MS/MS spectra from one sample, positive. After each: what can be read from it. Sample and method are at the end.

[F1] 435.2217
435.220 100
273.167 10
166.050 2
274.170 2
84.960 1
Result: Likely formula C18H36O10 ([M+Na]+, ion C18H36NaO10+). RT = 127 s

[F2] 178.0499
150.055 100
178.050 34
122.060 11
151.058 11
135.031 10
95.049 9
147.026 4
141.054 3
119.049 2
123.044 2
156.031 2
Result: Fragments: 150.055 C8H8NO2+, 122.060 C7H8NO+. Composition C9H8NO3+; not identified further. Possibly formed in the source. RT = 124 s

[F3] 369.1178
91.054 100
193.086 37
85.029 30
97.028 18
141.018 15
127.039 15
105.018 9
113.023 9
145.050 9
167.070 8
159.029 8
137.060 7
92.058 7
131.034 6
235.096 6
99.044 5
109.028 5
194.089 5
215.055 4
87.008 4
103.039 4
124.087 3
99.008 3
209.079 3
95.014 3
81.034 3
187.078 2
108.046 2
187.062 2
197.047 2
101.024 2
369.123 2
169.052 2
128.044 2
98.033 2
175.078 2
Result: Fragments: 193.086 C11H13O3+, 97.028 C5H5O2+, 91.054 C7H7+, 85.029 C4H5O2+. Composition C17H21O9+; not identified further. RT = 134 s

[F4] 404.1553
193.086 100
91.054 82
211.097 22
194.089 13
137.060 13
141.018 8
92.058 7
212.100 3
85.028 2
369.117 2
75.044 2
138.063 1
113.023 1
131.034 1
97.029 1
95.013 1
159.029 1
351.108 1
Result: Fragments: 193.086 C11H13O3+, 91.054 C7H7+. Likely formula C17H22O10 ([M+NH4]+, ion C17H26NO10+). Class: Organooxygen compounds. RT = 134 s.
Candidates for C17H22O10 [M+NH4]+, with the chance of each: O=C(Cc1ccccc1)OCC(CO)OC1OC(C(=O)O)C(O)C(O)C1O (in silico), p=0.07; O=C(Cc1ccccc1)OCC(O)COC1OC(C(=O)O)C(O)C(O)C1O (in silico), p=0.04; something else, p=0.89

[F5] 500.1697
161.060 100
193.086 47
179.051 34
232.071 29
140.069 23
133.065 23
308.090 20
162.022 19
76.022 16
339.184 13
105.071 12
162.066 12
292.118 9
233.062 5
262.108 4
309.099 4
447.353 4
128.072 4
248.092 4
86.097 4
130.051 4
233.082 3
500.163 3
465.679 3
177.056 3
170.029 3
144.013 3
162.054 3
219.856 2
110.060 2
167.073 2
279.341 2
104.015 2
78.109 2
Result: Fragment formulas: 232.071 C11H10N3O3+, 193.086 C11H13O3+, 161.060 C10H9O2+. Likely formula C21H29N3O9S ([M+H]+, ion C21H30N3O9S+). RT = 139 s.
Candidates for C21H29N3O9S [M+H]+, with the chance of each: S-sinapylglutathione, COc1cc(C=CCSCC(NC(=O)CCC(N)C(=O)O)C(=O)NCC(=O)O)cc(OC)c1O, p=0.43; sinapyl-glutathione, COc1cc(C=CCNC(CCC(=O)NC(CS)C(=O)NCC(=O)O)C(=O)O)cc(OC)c1O, p=0.06; something else, p=0.51

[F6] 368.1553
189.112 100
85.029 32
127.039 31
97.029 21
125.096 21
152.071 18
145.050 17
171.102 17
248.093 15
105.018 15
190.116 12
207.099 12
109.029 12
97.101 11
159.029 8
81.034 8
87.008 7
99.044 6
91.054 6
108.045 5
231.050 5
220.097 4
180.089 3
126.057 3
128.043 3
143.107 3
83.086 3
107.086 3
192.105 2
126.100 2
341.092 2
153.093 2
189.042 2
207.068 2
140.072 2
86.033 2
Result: Fragments: 189.112 C9H17O4+, 127.039 C6H7O3+, 97.029 C5H5O2+, 85.029 C4H5O2+. Likely formula C14H22O10 ([M+NH4]+, ion C14H26NO10+). RT = 137 s

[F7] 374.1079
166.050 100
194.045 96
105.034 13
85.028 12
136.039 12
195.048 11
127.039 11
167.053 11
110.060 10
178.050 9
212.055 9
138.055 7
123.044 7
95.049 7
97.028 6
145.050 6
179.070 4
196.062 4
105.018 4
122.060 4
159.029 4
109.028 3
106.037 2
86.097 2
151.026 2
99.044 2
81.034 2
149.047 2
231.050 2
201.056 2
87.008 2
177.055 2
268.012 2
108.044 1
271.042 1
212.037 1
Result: The precursor loses C6H12O6 (a hexose) to 194.045. Formula C15H19NO10, ion [M+H]+. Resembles DIMBOA + O-Hex (COc1ccc2c(c1)OC(OC1OC(CO)C(O)C(O)C1O)C(=O)N2O) but not peak for peak; possibly an isomer. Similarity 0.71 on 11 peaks. RT = 126 s

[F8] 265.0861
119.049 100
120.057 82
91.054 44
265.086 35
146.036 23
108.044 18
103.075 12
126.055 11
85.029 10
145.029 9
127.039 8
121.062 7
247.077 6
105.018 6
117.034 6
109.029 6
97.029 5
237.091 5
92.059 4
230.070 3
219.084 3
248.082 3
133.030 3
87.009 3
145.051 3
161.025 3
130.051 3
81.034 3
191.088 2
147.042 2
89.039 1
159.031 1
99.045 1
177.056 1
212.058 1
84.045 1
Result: Assigned ions: 145.029 C9H5O2+, 119.049 C8H7O+, 91.054 C7H7+, 85.029 C4H5O2+. Composition C17H13O3+; not identified further. RT = 132 s

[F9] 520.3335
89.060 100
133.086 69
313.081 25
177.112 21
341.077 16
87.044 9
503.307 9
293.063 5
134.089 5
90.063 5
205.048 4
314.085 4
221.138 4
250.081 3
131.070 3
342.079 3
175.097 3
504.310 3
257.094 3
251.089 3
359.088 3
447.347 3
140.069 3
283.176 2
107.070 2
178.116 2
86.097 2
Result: C22H46O12, [M+NH4]+: undecaethylene glycol or an isomer (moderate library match). OCCOCCOCCOCCOCCOCCOCCOCCOCCOCCOCCO. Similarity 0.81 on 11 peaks. RT = 138 s

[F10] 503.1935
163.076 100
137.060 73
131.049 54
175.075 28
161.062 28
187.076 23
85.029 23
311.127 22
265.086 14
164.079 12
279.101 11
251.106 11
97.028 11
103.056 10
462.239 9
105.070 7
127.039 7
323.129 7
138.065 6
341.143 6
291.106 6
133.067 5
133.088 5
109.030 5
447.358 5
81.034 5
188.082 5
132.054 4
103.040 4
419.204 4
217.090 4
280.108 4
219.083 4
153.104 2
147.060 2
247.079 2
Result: Fragments: 163.076 C10H11O2+, 137.060 C8H9O2+. Composition C26H31O10+; not identified further. RT = 135 s

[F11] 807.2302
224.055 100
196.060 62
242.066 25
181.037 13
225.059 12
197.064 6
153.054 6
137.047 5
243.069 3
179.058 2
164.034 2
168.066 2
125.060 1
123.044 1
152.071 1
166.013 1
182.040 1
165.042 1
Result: Main product ions: 242.066 C10H12NO6+, 224.055 C10H10NO5+, 196.060 C9H10NO4+. Composition C32H43N2O22+; not identified further. RT = 121 s.
Candidates for C16H21NO11 [2M+H]+, with the chance of each: COc1ccc2c(c1OC)OC(OC1OC(CO)C(O)C(O)C1O)C(=O)N2O, p=0.30; something else, p=0.70

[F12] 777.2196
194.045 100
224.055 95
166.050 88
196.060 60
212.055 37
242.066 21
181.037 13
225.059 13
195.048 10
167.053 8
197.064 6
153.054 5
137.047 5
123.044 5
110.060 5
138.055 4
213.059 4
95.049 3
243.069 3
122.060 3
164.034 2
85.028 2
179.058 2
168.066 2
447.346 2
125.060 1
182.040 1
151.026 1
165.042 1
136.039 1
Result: Unassigned. RT = 120 s

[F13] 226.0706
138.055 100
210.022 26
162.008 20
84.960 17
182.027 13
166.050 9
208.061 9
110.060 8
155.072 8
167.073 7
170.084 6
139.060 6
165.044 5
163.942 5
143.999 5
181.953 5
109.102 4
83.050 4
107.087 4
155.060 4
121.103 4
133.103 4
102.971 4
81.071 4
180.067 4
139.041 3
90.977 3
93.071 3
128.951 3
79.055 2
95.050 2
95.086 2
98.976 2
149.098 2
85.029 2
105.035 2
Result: Fragments: 166.050 C8H8NO3+, 138.055 C7H8NO2+. Likely formula C10H11NO5 ([M+H]+, ion C10H12NO5+). RT = 136 s

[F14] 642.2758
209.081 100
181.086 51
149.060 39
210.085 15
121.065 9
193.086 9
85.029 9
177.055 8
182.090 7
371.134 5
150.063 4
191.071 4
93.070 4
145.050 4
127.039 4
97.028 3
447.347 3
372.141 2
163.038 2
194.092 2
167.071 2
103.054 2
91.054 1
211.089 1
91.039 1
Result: Likely formula C30H40O14 ([M+NH4]+, ion C30H44NO14+). RT = 128 s

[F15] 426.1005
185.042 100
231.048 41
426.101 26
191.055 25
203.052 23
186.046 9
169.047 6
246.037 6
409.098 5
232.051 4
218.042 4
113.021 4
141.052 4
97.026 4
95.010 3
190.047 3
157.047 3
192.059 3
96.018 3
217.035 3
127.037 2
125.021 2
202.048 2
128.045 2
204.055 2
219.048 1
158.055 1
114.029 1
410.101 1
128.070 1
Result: Fragment formulas: 231.048 C7H12NaO7+, 191.055 C7H11O6+, 185.042 C6H10NaO5+. Likely formula C16H21NO11 ([M+Na]+, ion C16H21NNaO11+). RT = 119 s.
Candidates for C16H21NO11 [M+Na]+, with the chance of each: COc1ccc2c(c1OC)OC(OC1OC(CO)C(O)C(O)C1O)C(=O)N2O, p=0.46; COc1ccc2c(c1)OC(O)(C1(O)C(O)OC(CO)C(O)C1O)C(=O)N2OC, p=0.05; COc1cc2c(cc1OC)N(O)C(=O)C(OC1OC(CO)C(O)C(O)C1O)O2 (in silico), p=0.04; COc1c(CO)ccc2c1OC(OC1OC(CO)C(O)C(O)C1O)C(=O)N2O, p=0.04; something else, p=0.41

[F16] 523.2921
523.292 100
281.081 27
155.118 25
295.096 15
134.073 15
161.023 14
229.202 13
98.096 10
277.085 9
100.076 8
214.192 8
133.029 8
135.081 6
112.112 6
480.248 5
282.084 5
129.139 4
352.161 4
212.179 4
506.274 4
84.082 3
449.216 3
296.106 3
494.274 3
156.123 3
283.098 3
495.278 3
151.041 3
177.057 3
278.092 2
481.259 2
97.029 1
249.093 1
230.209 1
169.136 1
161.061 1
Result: Fragment formulas: 295.096 C18H15O4+, 281.081 C17H13O4+, 161.023 C9H5O3+, 155.118 C8H15N2O+. Likely formula C29H38N4O5 ([M+H]+, ion C29H39N4O5+). RT = 136 s.
Candidates for C29H38N4O5 [M+H]+, with the chance of each: Ephedradine B, COc1cc(C2Oc3ccc4cc3C2C(=O)N2CCCCNCCCNC4CC(O)=NCCC2)ccc1O, p=0.11; COc1cc2cc3c1OC(c1ccc(O)cc1)C3C(=O)N1CCCCNCCCNC2CC(=O)NCCC1, p=0.06; COc1ccc(C2Oc3c(O)cc4cc3C2C(=O)N2CCCCNCCCNC4CC(=O)NCCC2)cc1 (in silico), p=0.05; something else, p=0.78

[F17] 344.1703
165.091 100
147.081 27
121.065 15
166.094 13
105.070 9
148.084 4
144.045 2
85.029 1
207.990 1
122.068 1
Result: Assigned ions: 165.091 C10H13O2+, 147.081 C10H11O+, 121.065 C8H9O+. Likely formula C16H22O7 ([M+NH4]+, ion C16H26NO7+). RT = 128 s

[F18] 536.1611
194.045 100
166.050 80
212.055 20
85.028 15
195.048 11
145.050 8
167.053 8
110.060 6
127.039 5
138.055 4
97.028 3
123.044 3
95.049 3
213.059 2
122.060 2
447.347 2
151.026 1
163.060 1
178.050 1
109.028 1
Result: Main product ions: 212.055 C9H10NO5+, 194.045 C9H8NO4+, 166.050 C8H8NO3+, 85.028 C4H5O2+. Composition C21H30NO15+; not identified further. RT = 120 s

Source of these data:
Organism: Zea mays with Bacillus subtilis
MS platform: Q-Exactive
Preparation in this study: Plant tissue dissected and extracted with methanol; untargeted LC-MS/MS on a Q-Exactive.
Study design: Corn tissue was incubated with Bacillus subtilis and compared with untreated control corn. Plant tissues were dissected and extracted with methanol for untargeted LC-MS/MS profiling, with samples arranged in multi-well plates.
Treatment: Bacillus subtilis inoculation
Material: corn plant tissue
Extract: methanol
Project: Corn-Bacillus Interaction V
Repository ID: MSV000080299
